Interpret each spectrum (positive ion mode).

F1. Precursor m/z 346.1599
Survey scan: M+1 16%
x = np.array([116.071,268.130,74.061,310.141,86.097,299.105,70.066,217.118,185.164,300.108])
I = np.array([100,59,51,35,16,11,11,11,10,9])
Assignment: Ion C14H24N3O7+, likely [M+H]+ of C14H23N3O7; structure open. Confidence 0.97. RT 4.5 min. CE 30.
Assigned peaks: 310.141: C14H20N3O5+; 300.108: C13H18NO7+; 268.130: C12H18N3O4+; 217.118: C9H17N2O4+; 116.071: C5H10NO2+; 86.097: C5H12N+; 74.061: C3H8NO+; 70.066: C4H8N+

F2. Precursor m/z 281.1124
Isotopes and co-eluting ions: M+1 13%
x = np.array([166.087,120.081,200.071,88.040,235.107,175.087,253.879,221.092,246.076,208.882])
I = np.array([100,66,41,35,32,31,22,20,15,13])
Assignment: [M+H]+ of C13H16N2O5: Asp-Phe, NC(CC(=O)O)C(=O)NC(Cc1ccccc1)C(=O)O, or an isomer much like it. Confidence 0.92. RT 5.4 min. CE 30.
Assigned peaks: 246.076: C13H12NO4+; 221.092: C11H13N2O3+; 200.071: C12H10NO2+; 175.087: C10H11N2O+; 166.087: C9H12NO2+; 120.081: C8H10N+; 88.040: C3H6NO2+
Structure candidates for C13H16N2O5 [M+H]+, most likely first: Asp-Phe, NC(CC(=O)O)C(=O)NC(Cc1ccccc1)C(=O)O 92%; other 8%

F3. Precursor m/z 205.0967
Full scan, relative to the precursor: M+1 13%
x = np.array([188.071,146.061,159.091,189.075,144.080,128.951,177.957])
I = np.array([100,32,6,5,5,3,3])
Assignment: [M+H]+ of Tryptophan (C11H12N2O2); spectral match. NC(Cc1c[nH]c2ccccc12)C(=O)O Could also be O=C(O)CNCc1c[nH]c2ccccc12. Compound class: Indoles and derivatives. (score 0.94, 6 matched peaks). RT 5.2 min. CE 30.
Assigned peaks: 188.071: C11H10NO2+; 146.061: C9H8NO+; 144.080: C10H10N+

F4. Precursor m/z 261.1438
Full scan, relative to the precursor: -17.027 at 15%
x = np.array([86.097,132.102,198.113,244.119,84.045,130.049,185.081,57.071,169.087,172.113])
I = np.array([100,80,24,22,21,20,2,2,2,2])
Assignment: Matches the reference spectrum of gamma-Glutamylleucine. Formula C11H20N2O5, ion [M+H]+, structure CC(C)CC(NC(=O)CCC(N)C(=O)O)C(=O)O. A positional isomer or stereoisomer could give the same spectrum. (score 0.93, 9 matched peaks). RT 5.9 min. CE 30.
Assigned peaks: 244.119: C11H18NO5+; 198.113: C10H16NO3+; 169.087: C9H13O3+; 132.102: C6H14NO2+; 130.049: C5H8NO3+; 86.097: C5H12N+; 84.045: C4H6NO+

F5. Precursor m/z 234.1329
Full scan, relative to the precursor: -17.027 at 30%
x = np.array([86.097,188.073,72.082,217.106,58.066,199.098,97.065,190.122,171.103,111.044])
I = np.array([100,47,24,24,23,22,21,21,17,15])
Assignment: The ion is C10H20NO5+. Confidence 0.93. RT 5.7 min. CE 30.
Assigned peaks: 171.103: C9H15O3+; 111.044: C6H7O2+; 97.065: C6H9O+

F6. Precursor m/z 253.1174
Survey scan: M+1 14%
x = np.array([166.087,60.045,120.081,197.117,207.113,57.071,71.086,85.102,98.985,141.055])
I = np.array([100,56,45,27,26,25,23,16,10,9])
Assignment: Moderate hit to Ser-phe, NC(CO)C(=O)NC(Cc1ccccc1)C(=O)O; C12H16N2O4 as [M+H]+. The formula is firmer than the structure. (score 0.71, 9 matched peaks). RT 5.0 min. CE 30.
Assigned peaks: 166.087: C9H12NO2+; 120.081: C8H10N+; 71.086: C5H11+; 60.045: C2H6NO+; 57.071: C4H9+

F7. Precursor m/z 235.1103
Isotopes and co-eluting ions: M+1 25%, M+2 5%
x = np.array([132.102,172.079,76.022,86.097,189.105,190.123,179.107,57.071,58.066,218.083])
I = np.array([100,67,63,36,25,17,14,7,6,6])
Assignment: Ion C9H19N2O3S+, likely [M+H]+ of C9H18N2O3S; structure open. Class: Carboxylic acids and derivatives. Confidence 0.99. RT 4.9 min. CE 30.
Assigned peaks: 172.079: C8H14NOS+; 132.102: C6H14NO2+; 86.097: C5H12N+; 76.022: C2H6NS+; 58.066: C3H8N+; 57.071: C4H9+
Structure candidates for C9H18N2O3S [M+H]+, most likely first: Cys-Leu, CC(C)CC(NC(=O)C(N)CS)C(=O)O 50%; Cysteinyl-Isoleucine, CCC(C)C(NC(=O)C(N)CS)C(=O)O 3%; other 47%

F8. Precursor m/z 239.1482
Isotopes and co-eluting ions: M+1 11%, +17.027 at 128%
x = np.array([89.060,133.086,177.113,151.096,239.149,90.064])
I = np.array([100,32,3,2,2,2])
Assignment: The ion is C10H23O6+. Class: Organooxygen compounds. Confidence 1.00. RT 5.5 min. CE 30.
Assigned peaks: 239.149: precursor; 133.086: C6H13O3+; 89.060: C4H9O2+

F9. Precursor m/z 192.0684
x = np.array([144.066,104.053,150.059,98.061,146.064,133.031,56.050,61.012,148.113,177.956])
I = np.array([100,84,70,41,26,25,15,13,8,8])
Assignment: N-acetyl-dl-methionine, C7H13NO3S, [M+H]+, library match (level 2). SMILES CSCCC(NC(C)=O)C(=O)O The isomer CCCC(=O)NC(CS)C(=O)O fits about as well. RT 5.3 min. CE 30.
Assigned peaks: 150.059: C5H12NO2S+; 146.064: C6H12NOS+; 144.066: C6H10NO3+; 104.053: C4H10NS+; 98.061: C5H8NO+; 61.012: C2H5S+; 56.050: C3H6N+

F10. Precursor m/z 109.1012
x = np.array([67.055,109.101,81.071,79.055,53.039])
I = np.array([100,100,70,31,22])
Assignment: The ion is C8H13+. May be an in-source fragment. Confidence 1.00. RT 5.4 min. CE 30.
Assigned peaks: 109.101: precursor; 81.071: C6H9+; 79.055: C6H7+; 67.055: C5H7+; 53.039: C4H5+

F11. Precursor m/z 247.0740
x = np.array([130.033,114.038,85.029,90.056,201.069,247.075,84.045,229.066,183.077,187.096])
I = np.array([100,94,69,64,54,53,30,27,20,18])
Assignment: The ion is C9H15N2O4S+. Class: Carboxylic acids and derivatives. Confidence 0.96. RT 5.7 min. CE 30.
Assigned peaks: 247.075: precursor; 229.066: C9H13N2O3S+; 183.077: C8H11N2O3+; 130.033: C5H8NOS+; 114.038: C5H8NS+; 90.056: C3H8NO2+; 85.029: C4H5O2+; 84.045: C4H6NO+

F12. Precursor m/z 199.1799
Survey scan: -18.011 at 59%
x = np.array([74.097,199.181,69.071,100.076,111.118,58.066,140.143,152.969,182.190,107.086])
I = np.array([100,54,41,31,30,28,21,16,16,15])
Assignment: Ion C11H23N2O+, likely [M+H]+ of C11H22N2O; structure open. Confidence 0.91. RT 5.5 min. CE 30.
Assigned peaks: 199.181: precursor; 111.118: C8H15+; 107.086: C8H11+; 100.076: C5H10NO+; 74.097: C4H12N+; 69.071: C5H9+; 58.066: C3H8N+
Structure candidates for C11H22N2O [M+H]+, most likely first: 3-cyclohexyl-1,1-diethylurea, CCN(CC)C(=O)NC1CCCCC1 16%; other 84%

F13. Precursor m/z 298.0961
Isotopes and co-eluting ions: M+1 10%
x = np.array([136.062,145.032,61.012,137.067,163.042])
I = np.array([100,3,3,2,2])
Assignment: Putatively 5'-methylthioadenosine (C11H15N5O3S, [M+H]+): CSCC1OC(n2cnc3c(N)ncnc32)C(O)C1O. Class: 5-deoxyribonucleosides. RT 5.3 min. CE 30.
Assigned peaks: 145.032: C6H9O2S+; 136.062: C5H6N5+ protonated adenine; 61.012: C2H5S+

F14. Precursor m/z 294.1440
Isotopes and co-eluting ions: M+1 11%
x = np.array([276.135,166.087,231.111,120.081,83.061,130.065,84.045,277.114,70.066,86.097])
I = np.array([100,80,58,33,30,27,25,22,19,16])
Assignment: Ion C14H20N3O4+, likely [M+H]+ of C14H19N3O4; structure open. Class: Carboxylic acids and derivatives. Confidence 0.98. RT 5.2 min. CE 30.
Assigned peaks: 276.135: C14H18N3O3+; 166.087: C9H12NO2+; 130.065: C9H8N+; 120.081: C8H10N+; 86.097: C5H12N+; 84.045: C4H6NO+; 83.061: C4H7N2+; 70.066: C4H8N+
Structure candidates for C14H19N3O4 [M+H]+, most likely first: Gln-Phe, NC(=O)CCC(N)C(=O)NC(Cc1ccccc1)C(=O)O 49%; other 51%

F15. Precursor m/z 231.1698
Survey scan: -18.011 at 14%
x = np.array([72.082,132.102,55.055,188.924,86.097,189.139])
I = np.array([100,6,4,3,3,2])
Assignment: Ion C11H23N2O3+, likely [M+H]+ of C11H22N2O3; structure open. Confidence 0.99. RT 5.7 min. CE 30.
Assigned peaks: 132.102: C6H14NO2+; 72.082: C4H10N+
Structure candidates for C11H22N2O3 [M+H]+, most likely first: Valylleucine, CC(C)CC(NC(=O)C(N)C(C)C)C(=O)O 8%; ValylIsoleucine, CCC(C)C(NC(=O)C(N)C(C)C)C(=O)O 5%; other 87%

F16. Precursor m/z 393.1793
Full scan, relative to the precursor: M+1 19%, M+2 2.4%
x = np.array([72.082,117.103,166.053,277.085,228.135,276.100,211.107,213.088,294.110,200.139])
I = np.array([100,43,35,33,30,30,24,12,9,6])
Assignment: Ion C15H29N4O6S+, likely [M+H]+ of C15H28N4O6S; structure open. Class: Polypeptides. Confidence 0.99. RT 5.6 min. CE 30.
Assigned peaks: 277.085: C10H17N2O5S+; 228.135: C10H18N3O3+; 213.088: C9H13N2O4+; 200.139: C9H18N3O2+; 117.103: C5H13N2O+; 72.082: C4H10N+
Structure candidates for C15H28N4O6S [M+H]+, most likely first: CC(C)C(N)C(=O)NC(CCC(N)=O)C(=O)NC(CCS(C)=O)C(=O)O (in silico) 22%; other 78%

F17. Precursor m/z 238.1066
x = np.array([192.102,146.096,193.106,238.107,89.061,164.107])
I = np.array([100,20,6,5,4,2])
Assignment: Ion C12H16NO4+, likely [M+H]+ of C12H15NO4; structure open. Class: Carboxylic acids and derivatives. Confidence 0.98. RT 5.0 min. CE 30.
Assigned peaks: 238.107: precursor; 192.102: C11H14NO2+; 89.061: C4H9O2+
Structure candidates for C12H15NO4 [M+H]+, most likely first: 1-carboxyethylphenylalanine, CC(NC(Cc1ccccc1)C(=O)O)C(=O)O 30%; other 70%

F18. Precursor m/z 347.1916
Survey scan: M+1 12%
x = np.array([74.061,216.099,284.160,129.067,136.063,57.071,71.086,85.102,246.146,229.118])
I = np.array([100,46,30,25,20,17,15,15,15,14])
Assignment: Ion C14H27N4O6+, likely [M+H]+ of C14H26N4O6; structure open. Confidence 0.98. RT 5.3 min. CE 30.
Assigned peaks: 246.146: C10H20N3O4+; 229.118: C10H17N2O4+; 216.099: C8H14N3O4+; 129.067: C5H9N2O2+; 85.102: C6H13+; 74.061: C3H8NO+; 71.086: C5H11+; 57.071: C4H9+

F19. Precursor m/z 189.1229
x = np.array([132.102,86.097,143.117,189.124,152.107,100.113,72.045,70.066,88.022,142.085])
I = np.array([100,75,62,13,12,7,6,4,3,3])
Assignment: Ion C8H17N2O3+, likely [M+H]+ of C8H16N2O3; structure open. Class: Carboxylic acids and derivatives. Confidence 0.93. RT 4.6 min. CE 30.
Assigned peaks: 189.124: precursor; 132.102: C6H14NO2+; 100.113: C6H14N+; 86.097: C5H12N+; 72.045: C3H6NO+; 70.066: C4H8N+
Structure candidates for C8H16N2O3 [M+H]+, most likely first: Gly-Ile, CCC(C)C(NC(=O)CN)C(=O)O 15%; Gly-Leu, CC(C)CC(NC(=O)CN)C(=O)O 12%; other 73%

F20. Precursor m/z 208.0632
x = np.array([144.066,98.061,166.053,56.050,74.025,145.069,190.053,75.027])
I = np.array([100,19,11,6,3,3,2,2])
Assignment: The ion is C7H14NO4S+. Class: Carboxylic acids and derivatives. Confidence 1.00. RT 5.3 min. CE 30.
Assigned peaks: 144.066: C6H10NO3+; 98.061: C5H8NO+; 56.050: C3H6N+

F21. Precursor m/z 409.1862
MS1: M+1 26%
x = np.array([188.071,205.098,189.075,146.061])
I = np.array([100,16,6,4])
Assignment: The ion is C22H25N4O4+. Class: Indoles and derivatives. Confidence 0.99. RT 5.2 min. CE 30.
Assigned peaks: 205.098: C11H13N2O2+; 188.071: C11H10NO2+; 146.061: C9H8NO+
Structure candidates for C11H12N2O2 [2M+H]+, most likely first: Tryptophan, NC(Cc1c[nH]c2ccccc12)C(=O)O 30%; other 70%

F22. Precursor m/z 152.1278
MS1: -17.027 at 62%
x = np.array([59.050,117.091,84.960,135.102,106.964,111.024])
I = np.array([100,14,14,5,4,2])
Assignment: Ion C6H18NO3+, likely [M+NH4]+ of C6H14O3; structure open. Confidence 0.98. RT 4.9 min. CE 30.
Assigned peaks: 135.102: C6H15O3+; 117.091: C6H13O2+; 59.050: C3H7O+
Structure candidates for C6H14O3 [M+NH4]+, most likely first: poly(propylene glycol) macromolecule, CC(O)COC(C)CO 12%; 1,1'-oxydi-2-propanol, CC(O)COCC(C)O 12%; 3-(3-hydroxypropoxy)propan-1-ol, OCCCOCCCO 4%; other 72%

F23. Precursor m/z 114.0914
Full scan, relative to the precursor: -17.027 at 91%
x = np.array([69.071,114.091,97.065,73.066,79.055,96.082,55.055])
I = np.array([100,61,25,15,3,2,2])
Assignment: The ion is C6H12NO+. Confidence 1.00. RT 5.9 min. CE 30.
Assigned peaks: 114.091: precursor; 97.065: C6H9O+; 73.066: C4H9O+; 69.071: C5H9+

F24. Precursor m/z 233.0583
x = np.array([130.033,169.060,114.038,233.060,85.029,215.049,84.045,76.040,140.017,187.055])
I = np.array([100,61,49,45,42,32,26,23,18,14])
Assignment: The ion is C8H13N2O4S+. Class: Carboxylic acids and derivatives. Confidence 0.99. RT 4.5 min. CE 30.
Assigned peaks: 233.060: precursor; 215.049: C8H11N2O3S+; 187.055: C7H11N2O2S+; 140.017: C6H6NOS+; 130.033: C5H8NOS+; 114.038: C5H8NS+; 85.029: C4H5O2+; 84.045: C4H6NO+; 76.040: C2H6NO2+

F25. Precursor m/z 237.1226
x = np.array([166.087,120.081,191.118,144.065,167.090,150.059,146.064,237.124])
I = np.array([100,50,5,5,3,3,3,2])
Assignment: Ion C12H17N2O3+, likely [M+H]+ of C12H16N2O3; structure open. Confidence 0.98. RT 5.3 min. CE 30.
Assigned peaks: 237.124: precursor; 191.118: C11H15N2O+; 166.087: C9H12NO2+; 144.065: C6H10NO3+; 120.081: C8H10N+
Structure candidates for C12H16N2O3 [M+H]+, most likely first: Ala-phe, CC(N)C(=O)NC(Cc1ccccc1)C(=O)O 30%; other 70%

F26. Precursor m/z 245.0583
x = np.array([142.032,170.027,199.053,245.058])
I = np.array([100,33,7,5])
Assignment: Ion C9H13N2O4S+, likely [M+H]+ of C9H12N2O4S; structure open. Class: Carboxylic acids and derivatives. Confidence 0.98. RT 5.0 min. CE 30.
Assigned peaks: 245.058: precursor; 170.027: C7H8NO2S+; 142.032: C6H8NOS+
Structure candidates for C9H12N2O4S [M+H]+, most likely first: O=C(O)CNC(=O)C1CSC2CCC(=O)N21 (in silico) 13%; Cc1sc(=O)n(CC(=O)NCC(=O)O)c1C 6%; other 81%

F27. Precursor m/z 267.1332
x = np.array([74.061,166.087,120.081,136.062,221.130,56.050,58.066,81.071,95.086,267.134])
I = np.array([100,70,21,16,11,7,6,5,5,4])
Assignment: C13H18N2O4, seen as [M+H]+. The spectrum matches H-Thr-Phe-OH, CC(O)C(N)C(=O)NC(Cc1ccccc1)C(=O)O (MSI level 2). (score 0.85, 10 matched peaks). RT 5.4 min. CE 30.
Assigned peaks: 267.134: precursor; 221.130: C12H17N2O2+; 166.087: C9H12NO2+; 120.081: C8H10N+ phenylalanine immonium; 74.061: C3H8NO+; 58.066: C3H8N+; 56.050: C3H6N+

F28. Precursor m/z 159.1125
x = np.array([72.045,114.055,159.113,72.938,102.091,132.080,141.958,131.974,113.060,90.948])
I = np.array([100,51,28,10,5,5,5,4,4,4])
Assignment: The ion is C7H15N2O2+. May be an in-source fragment. Confidence 0.99. RT 5.3 min. CE 30.
Assigned peaks: 159.113: precursor; 114.055: C5H8NO2+; 113.060: C6H9O2+; 102.091: C5H12NO+; 72.045: C3H6NO+

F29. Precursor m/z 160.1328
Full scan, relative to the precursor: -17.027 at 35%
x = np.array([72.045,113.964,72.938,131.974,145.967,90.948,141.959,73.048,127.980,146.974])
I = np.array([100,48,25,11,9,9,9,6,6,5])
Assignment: The ion is C8H18NO2+. Confidence 0.96. RT 5.8 min. CE 30.
Assigned peaks: 72.045: C3H6NO+

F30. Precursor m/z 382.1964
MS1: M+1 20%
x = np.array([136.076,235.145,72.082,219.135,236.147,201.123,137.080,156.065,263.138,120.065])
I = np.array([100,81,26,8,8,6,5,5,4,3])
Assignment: Ion C18H28N3O6+, likely [M+H]+ of C18H27N3O6; structure open. Class: Polypeptides. Confidence 1.00. RT 4.7 min. CE 30.
Assigned peaks: 235.145: C13H19N2O2+; 219.135: C9H19N2O4+; 136.076: C8H10NO+; 72.082: C4H10N+
Structure candidates for C18H27N3O6 [M+H]+, most likely first: Tyr-Val-Thr, CC(C)C(NC(=O)C(N)Cc1ccc(O)cc1)C(=O)NC(C(=O)O)C(C)O 48%; other 52%

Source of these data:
Organism or sample type: Homo sapiens
Acquired on: Agilent 6545 QTOF
Sample: extract: 80% methanol; material: breast cancer cells; genotype: control (empty vector); strain: MDA-MB-231; chromatography: Reversed phase; Agilent InfityLab Poroshell 120 SB-C18 (100 x 2.1mm, 2.7um)
Study: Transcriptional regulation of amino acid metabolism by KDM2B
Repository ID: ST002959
